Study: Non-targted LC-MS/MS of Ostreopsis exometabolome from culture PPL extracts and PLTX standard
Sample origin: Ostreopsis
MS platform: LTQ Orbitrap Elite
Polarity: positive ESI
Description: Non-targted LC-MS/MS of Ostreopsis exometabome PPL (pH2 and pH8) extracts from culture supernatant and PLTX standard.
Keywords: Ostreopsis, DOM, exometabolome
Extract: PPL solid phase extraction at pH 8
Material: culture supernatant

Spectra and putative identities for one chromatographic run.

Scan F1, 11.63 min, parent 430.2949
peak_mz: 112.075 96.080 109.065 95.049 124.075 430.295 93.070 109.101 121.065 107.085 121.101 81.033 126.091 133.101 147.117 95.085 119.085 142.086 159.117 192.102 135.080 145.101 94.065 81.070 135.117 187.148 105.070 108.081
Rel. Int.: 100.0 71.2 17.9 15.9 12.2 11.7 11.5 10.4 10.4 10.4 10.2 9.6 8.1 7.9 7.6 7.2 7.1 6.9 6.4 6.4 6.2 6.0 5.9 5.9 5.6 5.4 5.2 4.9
ann: [C6H10NO+] [C6H10N+] [C7H9O+] [C6H7O+] [C7H10NO+] [C26H40NO4+ precursor] [C7H9+] [C8H13+] [C8H9O+] [C8H11+] [C9H13+] [C5H5O+] [C7H12NO+] [C10H13+] [C11H15+] [C7H11+] [C9H11+] [C7H12NO2+] [C12H15+] [C11H14NO2+] [C9H11O+] [C11H13+] [C6H8N+] [C6H9+] [C10H15+] [C14H19+] [C8H9+] [C7H10N+]
ID: The ion is C26H40NO4+.

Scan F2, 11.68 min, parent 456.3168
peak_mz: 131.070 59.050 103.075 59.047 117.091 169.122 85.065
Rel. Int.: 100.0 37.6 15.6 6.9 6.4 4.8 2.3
ann: [C6H11O3+] [C3H7O+] [C5H11O2+] - [C6H13O2+] [C10H17O2+] -
ID: Ion C21H46NO9+, likely [M+NH4]+ of C21H42O9; structure open.
Ranked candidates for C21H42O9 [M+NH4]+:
- 15% CC(O)COC(C)COC(C)COC(C)COC(C)COC(C)COC(C)C(=O)O (in silico)
- 5% CC(O)COC(C)COC(C)COC(C)COC(C)COC(C)COCCC(=O)O
- 80% none of these

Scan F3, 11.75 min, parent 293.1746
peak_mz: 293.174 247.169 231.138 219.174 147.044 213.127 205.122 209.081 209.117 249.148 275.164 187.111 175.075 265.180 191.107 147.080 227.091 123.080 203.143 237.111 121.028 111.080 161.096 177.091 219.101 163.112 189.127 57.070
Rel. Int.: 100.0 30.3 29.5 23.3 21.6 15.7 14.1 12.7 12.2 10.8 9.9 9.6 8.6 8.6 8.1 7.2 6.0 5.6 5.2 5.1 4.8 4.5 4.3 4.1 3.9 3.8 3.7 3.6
ann: [C17H25O4+ precursor] [C16H23O2+] [C15H19O2+] [C15H23O+] [C9H7O2+] [C15H17O+] [C13H17O2+] [C11H13O4+] [C12H17O3+] [C15H21O3+] [C17H23O3+] [C13H15O+] [C11H11O2+] [C16H25O3+] [C12H15O2+] [C10H11O+] - [C8H11O+] [C14H19O+] [C13H17O4+] [C7H5O2+] [C7H11O+] [C11H13O+] [C11H13O2+] [C13H15O3+] [C11H15O+] [C13H17O+] [C4H9+]
ID: Ion C17H25O4+, likely [M+H]+ of C17H24O4; structure open.

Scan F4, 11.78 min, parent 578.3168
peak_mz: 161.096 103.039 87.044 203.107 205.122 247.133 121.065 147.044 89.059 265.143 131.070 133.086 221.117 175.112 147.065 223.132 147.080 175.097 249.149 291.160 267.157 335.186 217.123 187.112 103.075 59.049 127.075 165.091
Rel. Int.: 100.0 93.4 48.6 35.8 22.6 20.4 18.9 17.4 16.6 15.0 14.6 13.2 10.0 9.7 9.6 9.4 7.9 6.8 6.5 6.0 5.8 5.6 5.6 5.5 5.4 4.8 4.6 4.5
ann: [C11H13O+] [C4H7O3+] [C4H7O2+] [C13H15O2+] [C13H17O2+] [C15H19O3+] [C8H9O+] [C9H7O2+] [C4H9O2+] [C15H21O4+] [C6H11O3+] [C6H13O3+] [C13H17O3+] [C12H15O+] [C6H11O4+] [C13H19O3+] [C10H11O+] [C8H15O4+] - [C17H23O4+] - - [C14H17O2+] [C13H15O+] [C5H11O2+] [C3H7O+] [C7H11O2+] [C10H13O2+]
ID: Ion C27H48NO12+, likely [M+NH4]+ of C27H44O12; structure open.

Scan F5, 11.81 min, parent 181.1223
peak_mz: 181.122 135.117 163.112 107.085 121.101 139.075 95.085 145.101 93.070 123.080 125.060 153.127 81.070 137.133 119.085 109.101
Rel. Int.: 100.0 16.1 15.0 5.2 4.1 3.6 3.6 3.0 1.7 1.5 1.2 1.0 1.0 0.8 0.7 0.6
ann: [C11H17O2+ precursor] [C10H15+] [C11H15O+] [C8H11+] [C9H13+] [C8H11O2+] [C7H11+] [C11H13+] [C7H9+] [C8H11O+] [C7H9O2+] [C10H17O+] [C6H9+] [C10H17+] [C9H11+] [C8H13+]
ID: Dihydroactinidiolide, C11H16O2, [M+H]+, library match (level 2). SMILES CC1(C)CCCC2(C)OC(=O)C=C12. Belongs to Benzofurans.

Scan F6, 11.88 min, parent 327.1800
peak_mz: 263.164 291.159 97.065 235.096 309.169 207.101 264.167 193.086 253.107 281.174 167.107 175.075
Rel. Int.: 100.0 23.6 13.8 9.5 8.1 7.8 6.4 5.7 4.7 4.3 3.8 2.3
ann: [C16H23O3+] [C17H23O4+] [C6H9O+] - [C17H25O5+] [C12H15O3+] - [C11H13O3+] [C13H17O5+] [C16H25O4+] - -
ID: The ion is C17H27O6+.

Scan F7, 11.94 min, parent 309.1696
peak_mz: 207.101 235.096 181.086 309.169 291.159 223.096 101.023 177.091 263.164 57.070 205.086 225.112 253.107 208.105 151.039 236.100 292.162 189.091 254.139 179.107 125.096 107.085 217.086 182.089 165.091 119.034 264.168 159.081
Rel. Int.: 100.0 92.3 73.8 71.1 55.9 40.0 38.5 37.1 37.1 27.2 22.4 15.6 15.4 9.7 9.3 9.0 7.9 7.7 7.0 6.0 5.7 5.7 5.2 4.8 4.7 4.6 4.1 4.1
ann: [C12H15O3+] [C13H15O4+] [C10H13O3+] [C17H25O5+ precursor] [C17H23O4+] [C12H15O4+] [C4H5O3+] [C11H13O2+] [C16H23O3+] [C4H9+] [C12H13O3+] [C12H17O4+] [C13H17O5+] - [C8H7O3+] - - [C12H13O2+] - [C11H15O2+] [C8H13O+] [C8H11+] - - [C10H13O2+] [C4H7O4+] - [C11H11O+]
ID: The ion is C17H25O5+.

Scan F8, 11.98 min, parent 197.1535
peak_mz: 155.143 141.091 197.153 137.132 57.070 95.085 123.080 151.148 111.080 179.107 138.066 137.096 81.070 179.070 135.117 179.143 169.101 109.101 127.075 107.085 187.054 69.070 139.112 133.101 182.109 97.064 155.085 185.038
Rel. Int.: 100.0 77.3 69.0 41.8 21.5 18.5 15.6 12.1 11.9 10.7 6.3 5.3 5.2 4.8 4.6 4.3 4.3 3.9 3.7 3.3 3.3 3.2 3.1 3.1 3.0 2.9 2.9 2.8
ann: [C10H19O+] [C8H13O2+] [C12H21O2+ precursor] [C10H17+] [C4H9+] [C7H11+] [C8H11O+] [C11H19+] [C7H11O+] - - [C9H13O+] [C6H9+] - [C10H15+] [C12H19O+] - - - - - - - - - - - -
ID: The ion is C12H21O2+.

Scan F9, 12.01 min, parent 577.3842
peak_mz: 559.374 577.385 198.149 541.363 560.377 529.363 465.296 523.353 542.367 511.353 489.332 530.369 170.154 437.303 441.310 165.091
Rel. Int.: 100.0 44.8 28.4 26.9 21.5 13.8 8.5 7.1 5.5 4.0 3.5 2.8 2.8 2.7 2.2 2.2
ann: [C32H51N2O6+] [C32H53N2O7+ precursor] [C11H20NO2+] [C32H49N2O5+] - [C31H49N2O5+] [C25H41N2O6+] [C32H47N2O4+] - - - - - - - -
ID: Ion formula probably C32H53N2O7+.

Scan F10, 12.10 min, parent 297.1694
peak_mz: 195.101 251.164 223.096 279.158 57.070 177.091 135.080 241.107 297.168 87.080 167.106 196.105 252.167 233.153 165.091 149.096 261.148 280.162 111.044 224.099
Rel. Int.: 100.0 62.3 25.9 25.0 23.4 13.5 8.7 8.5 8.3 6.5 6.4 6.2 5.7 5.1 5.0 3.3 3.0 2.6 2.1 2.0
ann: [C11H15O3+] [C15H23O3+] [C12H15O4+] [C16H23O4+] [C4H9+] [C11H13O2+] [C9H11O+] [C12H17O5+] [C16H25O5+ precursor] [C5H11O+] [C10H15O2+] - - [C15H21O2+] [C10H13O2+] - - - - -
ID: The ion is C16H25O5+.

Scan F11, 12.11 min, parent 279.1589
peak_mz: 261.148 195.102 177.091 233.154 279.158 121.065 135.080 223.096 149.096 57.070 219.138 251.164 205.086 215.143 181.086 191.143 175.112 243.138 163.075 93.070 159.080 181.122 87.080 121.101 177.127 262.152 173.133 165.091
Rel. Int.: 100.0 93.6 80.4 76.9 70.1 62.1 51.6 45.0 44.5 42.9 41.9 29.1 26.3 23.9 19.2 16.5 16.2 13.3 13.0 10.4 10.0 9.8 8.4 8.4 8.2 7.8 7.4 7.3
ann: [C16H21O3+] [C11H15O3+] [C11H13O2+] [C15H21O2+] [C16H23O4+ precursor] [C8H9O+] [C9H11O+] [C12H15O4+] [C10H13O+] [C4H9+] [C14H19O2+] [C15H23O3+] [C12H13O3+] [C15H19O+] [C10H13O3+] [C13H19O+] [C12H15O+] [C16H19O2+] [C10H11O2+] [C7H9+] [C11H11O+] [C11H17O2+] [C5H11O+] [C9H13+] [C12H17O+] - [C13H17+] [C10H13O2+]
ID: The ion is C16H23O4+. Likely class: Prenol lipids. Possibly an in-source product of F10.

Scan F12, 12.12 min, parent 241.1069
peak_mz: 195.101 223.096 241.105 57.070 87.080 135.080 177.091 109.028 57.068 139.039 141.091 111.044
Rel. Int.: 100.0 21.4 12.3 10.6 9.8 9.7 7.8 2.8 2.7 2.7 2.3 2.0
ann: [C11H15O3+] [C12H15O4+] [C12H17O5+ precursor] [C4H9+] [C5H11O+] [C9H11O+] [C11H13O2+] - - - - -
ID: Ion C12H17O5+, likely [M+H]+ of C12H16O5; structure open.
Ranked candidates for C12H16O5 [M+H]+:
- 10% 6-[5-(carboxymethyl)furan-2-yl]hexanoic acid, O=C(O)CCCCCc1ccc(CC(=O)O)o1
- 10% 2-carboxyethyl-5-furanpentanoic acid, O=C(O)CCCCc1ccc(CCC(=O)O)o1
- 9% CMPF, CCCc1oc(CCC(=O)O)c(C(=O)O)c1C
- 7% (4-Hexyl-2,5-dioxo-2,5-dihydro-3-furanyl)acetic acid, CCCCCCC1=C(CC(=O)O)C(=O)OC1=O
- 64% none of these

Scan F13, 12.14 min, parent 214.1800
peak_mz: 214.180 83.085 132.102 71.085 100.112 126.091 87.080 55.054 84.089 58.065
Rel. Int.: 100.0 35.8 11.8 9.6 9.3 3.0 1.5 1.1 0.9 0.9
ann: [C12H24NO2+ precursor] [C6H11+] [C6H14NO2+] [C5H11+] [C6H14N+] [C7H12NO+] [C5H11O+] - - -
ID: The ion is C12H24NO2+.

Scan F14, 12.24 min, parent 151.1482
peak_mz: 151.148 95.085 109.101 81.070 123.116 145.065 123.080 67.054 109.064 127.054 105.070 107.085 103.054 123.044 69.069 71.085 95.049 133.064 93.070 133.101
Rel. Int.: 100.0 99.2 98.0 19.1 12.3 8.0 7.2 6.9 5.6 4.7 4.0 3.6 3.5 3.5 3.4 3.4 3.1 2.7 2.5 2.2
ann: [C11H19+ precursor] [C7H11+] [C8H13+] [C6H9+] [C9H15+] - - [C5H7+] - - - - - - - - - - - -
ID: The ion is C11H19+.

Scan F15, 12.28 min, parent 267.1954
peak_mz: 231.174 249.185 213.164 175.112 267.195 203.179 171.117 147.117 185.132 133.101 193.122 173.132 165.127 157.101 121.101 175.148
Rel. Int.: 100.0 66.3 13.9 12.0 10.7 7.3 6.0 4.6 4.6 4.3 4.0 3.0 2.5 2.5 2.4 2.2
ann: [C16H23O+] [C16H25O2+] [C16H21+] - [C16H27O3+ precursor] [C15H23+] [C13H15+] [C11H15+] [C14H17+] [C10H13+] - [C13H17+] - - [C9H13+] [C13H19+]
ID: Level 3: related to the [M+H-H2O]+ ion of aphidicolin, CC1(CO)C(O)CCC2(C)C1CCC1CC3CC12CCC3(O)CO, with -C4H6 (-54.0470 Da). That gives C16H27O3+. The formula is firmer than the structure.

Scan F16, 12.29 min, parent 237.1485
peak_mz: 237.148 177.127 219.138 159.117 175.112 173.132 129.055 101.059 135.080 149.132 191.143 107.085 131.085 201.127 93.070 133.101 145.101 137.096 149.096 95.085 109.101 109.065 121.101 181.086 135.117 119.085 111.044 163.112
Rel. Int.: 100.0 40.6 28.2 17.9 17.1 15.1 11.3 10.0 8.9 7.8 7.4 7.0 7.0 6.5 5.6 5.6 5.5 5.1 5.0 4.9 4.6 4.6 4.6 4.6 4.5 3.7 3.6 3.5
ann: [C14H21O3+ precursor] [C12H17O+] [C14H19O2+] [C12H15+] [C12H15O+] [C13H17+] - - [C9H11O+] [C11H17+] [C13H19O+] [C8H11+] [C10H11+] [C14H17O+] [C7H9+] [C10H13+] [C11H13+] - [C10H13O+] [C7H11+] [C8H13+] [C7H9O+] [C9H13+] [C10H13O3+] [C10H15+] [C9H11+] - [C11H15O+]
ID: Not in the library, but it fragments like Terrecyclic Acid (C=C1C(=O)CC2C3CCC(C(=O)O)C12CC3(C)C) offset by -12.0000 = -C. Formula C14H20O3, [M+H]+. The link is tentative.

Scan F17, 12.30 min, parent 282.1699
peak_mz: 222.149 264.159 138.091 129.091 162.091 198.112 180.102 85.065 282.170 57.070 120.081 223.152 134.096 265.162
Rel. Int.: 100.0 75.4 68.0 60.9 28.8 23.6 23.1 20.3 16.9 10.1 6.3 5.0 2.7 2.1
ann: [C13H20NO2+] [C15H22NO3+] [C8H12NO+] [C7H13O2+] [C10H12NO+] [C10H16NO3+] [C10H14NO2+] [C5H9O+] [C15H24NO4+ precursor] [C4H9+] [C8H10N+] - - -
ID: Ion C15H24NO4+, likely [M+H]+ of C15H23NO4; structure open.

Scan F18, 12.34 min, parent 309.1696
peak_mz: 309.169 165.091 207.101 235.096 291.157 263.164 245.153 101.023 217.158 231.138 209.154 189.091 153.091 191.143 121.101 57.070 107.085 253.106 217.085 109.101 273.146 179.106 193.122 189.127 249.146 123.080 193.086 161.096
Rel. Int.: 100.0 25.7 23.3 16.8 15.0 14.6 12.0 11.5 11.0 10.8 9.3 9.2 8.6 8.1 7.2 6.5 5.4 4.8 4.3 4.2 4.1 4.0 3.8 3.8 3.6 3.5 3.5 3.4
ann: [C17H25O5+ precursor] [C10H13O2+] [C12H15O3+] [C13H15O4+] - [C16H23O3+] [C16H21O2+] [C4H5O3+] [C15H21O+] [C15H19O2+] [C13H21O2+] [C12H13O2+] [C9H13O2+] [C13H19O+] [C9H13+] [C4H9+] [C8H11+] [C13H17O5+] - [C8H13+] - [C11H15O2+] [C12H17O2+] [C13H17O+] - [C8H11O+] [C11H13O3+] [C11H13O+]
ID: The ion is C17H25O5+.

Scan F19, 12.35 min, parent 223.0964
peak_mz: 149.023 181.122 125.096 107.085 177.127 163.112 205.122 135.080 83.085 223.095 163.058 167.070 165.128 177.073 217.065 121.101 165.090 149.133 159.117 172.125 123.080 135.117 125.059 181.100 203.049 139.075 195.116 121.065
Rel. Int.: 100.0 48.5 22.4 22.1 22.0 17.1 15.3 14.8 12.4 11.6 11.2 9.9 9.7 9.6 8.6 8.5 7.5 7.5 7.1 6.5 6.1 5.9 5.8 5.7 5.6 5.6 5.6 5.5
ann: [C8H5O3+] - [C8H13O+] [C8H11+] - - - [C9H11O+] [C6H11+] [C12H15O4+ precursor] - [C9H11O3+] - - - [C9H13+] [C10H13O2+] - - - [C8H11O+] [C10H15+] [C7H9O2+] - - [C8H11O2+] - [C8H9O+]
ID: Ion C12H15O4+, likely [M+H]+ of C12H14O4; structure open.
Ranked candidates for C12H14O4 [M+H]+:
- 16% Monobutyl phthalate, CCCCOC(=O)c1ccccc1C(=O)O
- 11% Diethyl phthalate, CCOC(=O)c1ccccc1C(=O)OCC
- 73% none of these

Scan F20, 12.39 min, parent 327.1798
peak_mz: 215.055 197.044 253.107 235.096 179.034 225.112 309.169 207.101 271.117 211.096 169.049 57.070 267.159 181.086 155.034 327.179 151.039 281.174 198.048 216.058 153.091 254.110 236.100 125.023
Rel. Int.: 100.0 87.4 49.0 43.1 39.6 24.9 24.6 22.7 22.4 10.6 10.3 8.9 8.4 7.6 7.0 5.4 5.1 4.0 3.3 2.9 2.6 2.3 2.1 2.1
ann: [C9H11O6+] [C9H9O5+] [C13H17O5+] - [C9H7O4+] [C12H17O4+] [C17H25O5+] [C12H15O3+] [C13H19O6+] [C11H15O4+] [C8H9O4+] [C4H9+] [C15H23O4+] [C10H13O3+] [C7H7O4+] [C17H27O6+ precursor] [C8H7O3+] - - - - - - -
ID: The ion is C17H27O6+.
